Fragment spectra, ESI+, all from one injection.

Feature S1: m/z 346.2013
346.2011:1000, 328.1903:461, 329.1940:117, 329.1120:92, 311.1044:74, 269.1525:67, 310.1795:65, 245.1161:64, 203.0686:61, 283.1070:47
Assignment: The ion is C20H28NO4+. Observed at 206 s.
Peak assignments: 245.1161 C15H17O3+ | 269.1525 C18H21O2+ | 310.1795 C20H24NO2+ | 328.1903 C20H26NO3+ | 346.2011 C20H28NO4+ precursor

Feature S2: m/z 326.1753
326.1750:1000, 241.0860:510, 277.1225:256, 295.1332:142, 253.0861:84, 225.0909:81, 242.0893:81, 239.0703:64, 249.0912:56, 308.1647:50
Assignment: The ion is C20H24NO3+. Observed at 213 s.
Peak assignments: 225.0909 C15H13O2+ | 239.0703 C15H11O3+ | 241.0860 C15H13O3+ | 249.0912 C17H13O2+ | 253.0861 C16H13O3+ | 277.1225 C19H17O2+ | 295.1332 C19H19O3+ | 308.1647 C20H22NO2+ | 326.1750 C20H24NO3+ precursor

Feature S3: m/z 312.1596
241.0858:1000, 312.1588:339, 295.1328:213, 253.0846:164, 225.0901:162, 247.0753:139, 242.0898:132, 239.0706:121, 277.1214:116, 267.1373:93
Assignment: The ion is C19H22NO3+. Observed at 213 s.
Peak assignments: 225.0901 C15H13O2+ | 239.0706 C15H11O3+ | 241.0858 C15H13O3+ | 253.0846 C16H13O3+ | 267.1373 C18H19O2+ | 277.1214 C19H17O2+ | 295.1328 C19H19O3+ | 312.1588 C19H22NO3+ precursor

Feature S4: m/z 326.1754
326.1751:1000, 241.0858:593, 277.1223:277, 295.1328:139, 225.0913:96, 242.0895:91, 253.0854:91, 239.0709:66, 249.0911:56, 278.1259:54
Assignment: The ion is C20H24NO3+. Observed at 214 s.
Peak assignments: 225.0913 C15H13O2+ | 239.0709 C15H11O3+ | 241.0858 C15H13O3+ | 249.0911 C17H13O2+ | 253.0854 C16H13O3+ | 277.1223 C19H17O2+ | 295.1328 C19H19O3+ | 326.1751 C20H24NO3+ precursor

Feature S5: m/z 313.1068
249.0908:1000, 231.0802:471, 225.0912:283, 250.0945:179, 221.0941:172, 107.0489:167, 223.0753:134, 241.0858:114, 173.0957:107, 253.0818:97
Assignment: Likely formula C18H16O5 ([M+H]+, ion C18H17O5+). Observed at 219 s.
Peak assignments: 107.0489 C7H7O+ | 173.0957 C12H13O+ | 223.0753 C15H11O2+ | 225.0912 C15H13O2+ | 231.0802 C17H11O+ | 241.0858 C15H13O3+ | 249.0908 C17H13O2+

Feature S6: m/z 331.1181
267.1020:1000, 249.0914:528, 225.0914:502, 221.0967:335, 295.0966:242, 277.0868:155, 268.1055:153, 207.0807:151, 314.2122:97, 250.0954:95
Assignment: Likely formula C18H18O6 ([M+H]+, ion C18H19O6+). Observed at 223 s.
Peak assignments: 207.0807 C15H11O+ | 221.0967 C16H13O+ | 225.0914 C15H13O2+ | 249.0914 C17H13O2+ | 267.1020 C17H15O3+ | 277.0868 C18H13O3+ | 295.0966 C18H15O4+

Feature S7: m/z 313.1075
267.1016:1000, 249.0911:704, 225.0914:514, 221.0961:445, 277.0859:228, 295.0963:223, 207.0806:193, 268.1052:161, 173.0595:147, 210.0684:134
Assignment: The ion is C18H17O5+. Observed at 224 s.
Peak assignments: 173.0595 C11H9O2+ | 207.0806 C15H11O+ | 210.0684 C14H10O2+• | 221.0961 C16H13O+ | 225.0914 C15H13O2+ | 249.0911 C17H13O2+ | 267.1016 C17H15O3+ | 277.0859 C18H13O3+ | 295.0963 C18H15O4+

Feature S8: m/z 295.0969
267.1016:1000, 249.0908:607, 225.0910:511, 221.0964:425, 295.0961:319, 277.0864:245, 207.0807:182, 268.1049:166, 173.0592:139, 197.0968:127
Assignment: The ion is C18H15O4+. Observed at 224 s.
Peak assignments: 173.0592 C11H9O2+ | 197.0968 C14H13O+ | 207.0807 C15H11O+ | 221.0964 C16H13O+ | 225.0910 C15H13O2+ | 249.0908 C17H13O2+ | 267.1016 C17H15O3+ | 277.0864 C18H13O3+ | 295.0961 C18H15O4+ precursor

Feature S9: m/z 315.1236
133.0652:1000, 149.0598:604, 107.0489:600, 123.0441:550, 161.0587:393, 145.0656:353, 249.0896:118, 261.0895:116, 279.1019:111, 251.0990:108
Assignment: Likely formula C18H18O5 ([M+H]+, ion C18H19O5+). Class: Furanoid lignans. Observed at 231 s.
Peak assignments: 107.0489 C7H7O+ | 123.0441 C7H7O2+ | 133.0652 C9H9O+ | 145.0656 C10H9O+ | 149.0598 C9H9O2+ | 279.1019 C18H15O3+
Structure candidates for C18H18O5 [M+H]+, most likely first: 5-Hydroxyenterolactone, O=C1OCC(Cc2cccc(O)c2)C1Cc1cc(O)cc(O)c1 21% | 4'-Hydroxyenterolactone, O=C1OCC(Cc2ccc(O)c(O)c2)C1Cc1cccc(O)c1 10% | 4-Hydroxyenterolactone, O=C1OCC(Cc2cccc(O)c2)C1Cc1ccc(O)c(O)c1 8% | 2-Hydroxyenterolactone, O=C1OCC(Cc2cccc(O)c2)C1Cc1cccc(O)c1O 4% | 6-Hydroxyenterolactone, O=C1OCC(Cc2cccc(O)c2)C1Cc1cc(O)ccc1O 4% | none of these 53%

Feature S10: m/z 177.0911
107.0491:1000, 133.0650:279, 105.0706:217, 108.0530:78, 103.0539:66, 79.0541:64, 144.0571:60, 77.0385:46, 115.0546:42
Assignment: The ion is C11H13O2+. Observed at 237 s.
Peak assignments: 77.0385 C6H5+ | 79.0541 C6H7+ | 103.0539 C8H7+ | 105.0706 C8H9+ | 107.0491 C7H7O+ | 115.0546 C9H7+ | 133.0650 C9H9O+

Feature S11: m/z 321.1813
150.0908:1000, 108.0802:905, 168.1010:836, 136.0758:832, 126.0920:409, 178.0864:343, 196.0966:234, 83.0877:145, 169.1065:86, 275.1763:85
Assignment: Likely formula C17H24N2O4 ([M+H]+, ion C17H25N2O4+). Observed at 241 s.
Peak assignments: 108.0802 C7H10N+ | 126.0920 C7H12NO+ | 136.0758 C8H10NO+ | 150.0908 C9H12NO+ | 168.1010 C9H14NO2+ | 178.0864 C10H12NO2+ | 196.0966 C10H14NO3+ | 275.1763 C16H23N2O2+

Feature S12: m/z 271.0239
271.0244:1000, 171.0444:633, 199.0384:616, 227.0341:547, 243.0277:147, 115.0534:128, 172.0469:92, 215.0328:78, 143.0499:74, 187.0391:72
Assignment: Likely formula C14H6O6 ([M+H]+, ion C14H7O6+). Observed at 246 s.
Peak assignments: 171.0444 C11H7O2+ | 187.0391 C11H7O3+ | 199.0384 C12H7O3+ | 215.0328 C12H7O4+ | 227.0341 C13H7O4+ | 243.0277 C13H7O5+ | 271.0244 C14H7O6+ precursor
Structure candidates for C14H6O6 [M+H]+, most likely first: Nasutin A, O=c1oc2cc(O)cc3c(=O)oc4cc(O)cc1c4c23 8% | O=c1oc2c(O)ccc3c(=O)oc4cc(O)cc1c4c23 6% | 5-(2-oxo-1,3-benzodioxol-5-yl)-1,3-benzodioxol-2-one, O=c1oc2ccc(-c3ccc4oc(=O)oc4c3)cc2o1 3% | none of these 83%

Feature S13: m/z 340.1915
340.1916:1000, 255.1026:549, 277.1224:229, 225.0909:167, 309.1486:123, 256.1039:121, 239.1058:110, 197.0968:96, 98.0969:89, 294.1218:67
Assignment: The ion is C21H26NO3+. Observed at 247 s.
Peak assignments: 98.0969 C6H12N+ | 197.0968 C14H13O+ | 225.0909 C15H13O2+ | 239.1058 C16H15O2+ | 255.1026 C16H15O3+ | 277.1224 C19H17O2+ | 309.1486 C20H21O3+ | 340.1916 C21H26NO3+ precursor

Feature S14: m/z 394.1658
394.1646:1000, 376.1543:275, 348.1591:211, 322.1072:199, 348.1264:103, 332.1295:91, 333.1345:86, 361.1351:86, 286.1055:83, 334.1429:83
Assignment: Likely formula C23H23NO5 ([M+H]+, ion C23H24NO5+). Class: Quinolines and derivatives. Observed at 259 s.
Peak assignments: 322.1072 C19H16NO4+ | 332.1295 C21H18NO3+ | 333.1345 C21H19NO3+• | 334.1429 C21H20NO3+ | 348.1591 C22H22NO3+ | 376.1543 C23H22NO4+ | 394.1646 C23H24NO5+ precursor
Structure candidates for C23H23NO5 [M+H]+, most likely first: COc1ccc(C2(O)c3ccc4[nH]c(C)c(OC)c(=O)c4c3C3CCC2O3)cc1 22% | COc1ccccc1C1(O)c2ccc3[nH]c(C)c(OC)c(=O)c3c2C2CCC1O2 7% | COc1cccc(C2(O)c3ccc4[nH]c(C)c(OC)c(=O)c4c3C3CCC2O3)c1 5% | none of these 66%

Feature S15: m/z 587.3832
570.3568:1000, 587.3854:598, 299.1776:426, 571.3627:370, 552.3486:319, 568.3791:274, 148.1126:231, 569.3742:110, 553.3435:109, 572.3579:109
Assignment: Level 4: C30H48FN8O3+. Observed at 262 s.
Peak assignments: 299.1776 C15H24FN2O3+ | 552.3486 C30H43FN7O2+ | 553.3435 C29H42FN8O2+ | 569.3742 C30H46FN8O2+ | 570.3568 C30H45FN7O3+ | 572.3579 C29H45FN8O3+• | 587.3854 C30H48FN8O3+ precursor

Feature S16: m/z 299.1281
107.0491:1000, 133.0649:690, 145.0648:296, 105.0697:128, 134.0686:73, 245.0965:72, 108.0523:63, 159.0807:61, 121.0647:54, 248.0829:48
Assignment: [M+H]+ of Enterolactone (C18H18O4); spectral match. O=C1OCC(Cc2cccc(O)c2)C1Cc1cccc(O)c1 Stereochemistry is not determined. (Lignans, neolignans and related compounds > Furanoid lignans). Observed at 270 s.
Peak assignments: 105.0697 C8H9+ | 107.0491 C7H7O+ (piece *Cc1cccc(O)c1) | 121.0647 C8H9O+ | 133.0649 C9H9O+ | 145.0648 C10H9O+ | 159.0807 C11H11O+ | 245.0965 C18H13O+

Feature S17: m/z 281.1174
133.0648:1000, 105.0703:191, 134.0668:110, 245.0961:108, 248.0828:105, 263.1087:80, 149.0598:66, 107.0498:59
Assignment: The ion is C18H17O3+. Class: Furanoid lignans. Observed at 270 s.
Peak assignments: 105.0703 C8H9+ | 107.0498 C7H7O+ | 133.0648 C9H9O+ | 149.0598 C9H9O2+ | 245.0961 C18H13O+ | 248.0828 C17H12O2+•

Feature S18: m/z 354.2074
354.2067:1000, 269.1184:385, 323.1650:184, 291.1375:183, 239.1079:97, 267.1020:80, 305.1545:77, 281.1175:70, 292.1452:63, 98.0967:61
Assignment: The ion is C22H28NO3+. Observed at 278 s.
Peak assignments: 98.0967 C6H12N+ | 239.1079 C16H15O2+ | 267.1020 C17H15O3+ | 269.1184 C17H17O3+ | 281.1175 C18H17O3+ | 291.1375 C20H19O2+ | 292.1452 C20H20O2+• | 305.1545 C21H21O2+ | 323.1650 C21H23O3+ | 354.2067 C22H28NO3+ precursor

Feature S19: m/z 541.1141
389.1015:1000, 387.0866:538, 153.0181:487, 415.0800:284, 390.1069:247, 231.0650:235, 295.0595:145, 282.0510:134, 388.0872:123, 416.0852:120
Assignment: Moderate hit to Volkensiflavone, Oc1ccc(C2Oc3cc(O)cc(O)c3C(=O)C2c2c(O)cc(O)c3c(=O)cc(-c4ccc(O)cc4)oc23)cc1; C30H20O10 as [M+H]+. The formula is firmer than the structure. Class: Phenylpropanoids and polyketides / Flavonoids. Observed at 305 s.
Peak assignments: 153.0181 C7H5O4+ | 231.0650 C13H11O4+ | 295.0595 C17H11O5+ | 387.0866 C23H15O6+ | 389.1015 C23H17O6+ | 415.0800 C24H15O7+

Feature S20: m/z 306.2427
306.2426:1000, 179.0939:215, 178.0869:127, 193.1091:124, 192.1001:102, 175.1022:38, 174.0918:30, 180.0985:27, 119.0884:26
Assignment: The ion is C19H32NO2+. Observed at 345 s.
Peak assignments: 178.0869 C10H12NO2+ | 179.0939 C10H13NO2+• | 193.1091 C11H15NO2+• | 306.2426 C19H32NO2+ precursor

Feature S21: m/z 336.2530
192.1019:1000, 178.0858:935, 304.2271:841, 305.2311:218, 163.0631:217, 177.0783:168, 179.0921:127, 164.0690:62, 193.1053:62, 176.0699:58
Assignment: Likely formula C20H33NO3 ([M+H]+, ion C20H34NO3+). Observed at 351 s.
Peak assignments: 163.0631 C9H9NO2+• | 176.0699 C10H10NO2+ | 177.0783 C10H11NO2+• | 178.0858 C10H12NO2+ | 192.1019 C11H14NO2+ | 304.2271 C19H30NO2+
Structure candidates for C20H33NO3 [M+H]+, most likely first: CCCCCCCCC1CCC(OC)c2[nH]c(C)c(OC)c(=O)c21 19% | CCCCCCCCC1CCCc2c1c(=O)c(OC)c(C)n2OC 9% | none of these 72%

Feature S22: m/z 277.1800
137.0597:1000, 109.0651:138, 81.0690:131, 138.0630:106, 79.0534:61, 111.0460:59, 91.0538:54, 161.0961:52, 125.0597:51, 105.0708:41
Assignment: The ion is C17H25O3+. Observed at 361 s.
Peak assignments: 79.0534 C6H7+ | 81.0690 C6H9+ | 91.0538 C7H7+ | 105.0708 C8H9+ | 109.0651 C7H9O+ | 125.0597 C7H9O2+ | 137.0597 C8H9O2+ | 161.0961 C11H13O+

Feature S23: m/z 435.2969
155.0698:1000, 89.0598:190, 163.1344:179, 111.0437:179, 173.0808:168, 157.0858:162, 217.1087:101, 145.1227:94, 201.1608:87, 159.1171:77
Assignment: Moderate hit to Bis[2-(2-butoxyethoxy)ethyl] hexandioate, C(COCCOC(=O)CCCCC(=O)OCCOCCOCCCC)OCCCC; C22H42O8 as [M+H]+. The formula is firmer than the structure. Observed at 392 s.
Peak assignments: 89.0598 C4H9O2+ | 111.0437 C6H7O2+ | 145.1227 C8H17O2+ | 155.0698 C8H11O3+ | 157.0858 C8H13O3+ | 173.0808 C8H13O4+

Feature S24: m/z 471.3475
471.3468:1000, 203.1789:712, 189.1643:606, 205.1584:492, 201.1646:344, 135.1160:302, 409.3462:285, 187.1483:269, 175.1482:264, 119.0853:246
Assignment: The ion is C30H47O4+. Class: Prenol lipids. Observed at 398 s.
Peak assignments: 119.0853 C9H11+ | 135.1160 C10H15+ | 175.1482 C13H19+ | 187.1483 C14H19+ | 189.1643 C14H21+ | 201.1646 C15H21+ | 203.1789 C15H23+ | 205.1584 C14H21O+ | 409.3462 C29H45O+ | 471.3468 C30H47O4+ precursor

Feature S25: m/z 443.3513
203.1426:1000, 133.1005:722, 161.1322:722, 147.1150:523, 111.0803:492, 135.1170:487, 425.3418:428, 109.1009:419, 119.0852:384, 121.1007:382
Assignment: The ion is C29H47O3+. Observed at 431 s.
Peak assignments: 109.1009 C8H13+ | 111.0803 C7H11O+ | 119.0852 C9H11+ | 121.1007 C9H13+ | 133.1005 C10H13+ | 135.1170 C10H15+ | 161.1322 C12H17+ | 203.1426 C14H19O+ | 425.3418 C29H45O2+

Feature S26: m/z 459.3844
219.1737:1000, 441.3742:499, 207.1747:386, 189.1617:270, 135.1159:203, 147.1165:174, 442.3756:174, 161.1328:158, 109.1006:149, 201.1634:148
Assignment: Likely formula C30H50O3 ([M+H]+, ion C30H51O3+). Class: Prenol lipids. Observed at 441 s.
Peak assignments: 109.1006 C8H13+ | 135.1159 C10H15+ | 147.1165 C11H15+ | 161.1328 C12H17+ | 201.1634 C15H21+ | 207.1747 C14H23O+ | 219.1737 C15H23O+ | 441.3742 C30H49O2+

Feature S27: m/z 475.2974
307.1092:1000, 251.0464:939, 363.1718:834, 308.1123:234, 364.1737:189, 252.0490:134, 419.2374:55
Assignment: Likely formula C28H43O4P ([M+H]+, ion C28H44O4P+). Class: Organic phosphoric acids and derivatives. Observed at 479 s.
Peak assignments: 251.0464 C12H12O4P+ | 307.1092 C16H20O4P+ | 363.1718 C20H28O4P+
Structure candidates for C28H43O4P [M+H]+, most likely first: bis(2,4-ditert-butylphenyl) hydrogen phosphate, CC(C)(C)c1ccc(OP(=O)(O)Oc2ccc(C(C)(C)C)cc2C(C)(C)C)c(C(C)(C)C)c1 30% | bis(2,6-ditert-butylphenyl) hydrogen phosphate, CC(C)(C)c1cccc(C(C)(C)C)c1OP(=O)(O)Oc1c(C(C)(C)C)cccc1C(C)(C)C 7% | CC(C)(C)CC(C)(C)c1ccc(OP(=O)(O)Oc2ccc(C(C)(C)CC(C)(C)C)cc2)cc1 4% | bis(3,5-ditert-butylphenyl) hydrogen phosphate, CC(C)(C)c1cc(OP(=O)(O)Oc2cc(C(C)(C)C)cc(C(C)(C)C)c2)cc(C(C)(C)C)c1 3% | none of these 56%

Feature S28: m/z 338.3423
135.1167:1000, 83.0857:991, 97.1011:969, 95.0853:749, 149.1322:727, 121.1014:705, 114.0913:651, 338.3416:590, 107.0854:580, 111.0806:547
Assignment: The ion is C22H44NO+. Class: Fatty Acyls. Observed at 548 s.
Peak assignments: 83.0857 C6H11+ | 95.0853 C7H11+ | 97.1011 C7H13+ | 107.0854 C8H11+ | 111.0806 C7H11O+ | 114.0913 C6H12NO+ | 121.1014 C9H13+ | 135.1167 C10H15+ | 149.1322 C11H17+ | 338.3416 C22H44NO+ precursor

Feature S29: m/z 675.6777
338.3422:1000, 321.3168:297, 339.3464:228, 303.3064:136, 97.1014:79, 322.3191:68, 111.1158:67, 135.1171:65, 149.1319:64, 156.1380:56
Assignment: The ion is C44H87N2O2+. Class: Fatty Acyls. Observed at 549 s.
Peak assignments: 97.1014 C7H13+ | 135.1171 C10H15+ | 149.1319 C11H17+ | 156.1380 C9H18NO+ | 321.3168 C22H41O+ | 338.3422 C22H44NO+

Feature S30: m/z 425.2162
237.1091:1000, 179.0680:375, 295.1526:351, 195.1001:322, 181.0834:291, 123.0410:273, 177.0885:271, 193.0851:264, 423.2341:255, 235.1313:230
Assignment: Likely formula C20H34O8 ([M+Na]+, ion C20H34NaO8+). Observed at 715 s.
Peak assignments: 123.0410 C5H8NaO2+ | 177.0885 C9H14NaO2+ | 179.0680 C8H12NaO3+ | 181.0834 C8H14NaO3+ | 193.0851 C11H13O3+ | 195.1001 C9H16NaO3+ | 235.1313 C12H20NaO3+ | 237.1091 C11H18NaO4+

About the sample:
Sample origin: Ceratotherium simum simum
Mass spectrometer: maXis
Preparation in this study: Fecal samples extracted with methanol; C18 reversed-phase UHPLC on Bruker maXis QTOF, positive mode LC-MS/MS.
Extract: methanol
Method: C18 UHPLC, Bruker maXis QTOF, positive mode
Material: feces
Dataset: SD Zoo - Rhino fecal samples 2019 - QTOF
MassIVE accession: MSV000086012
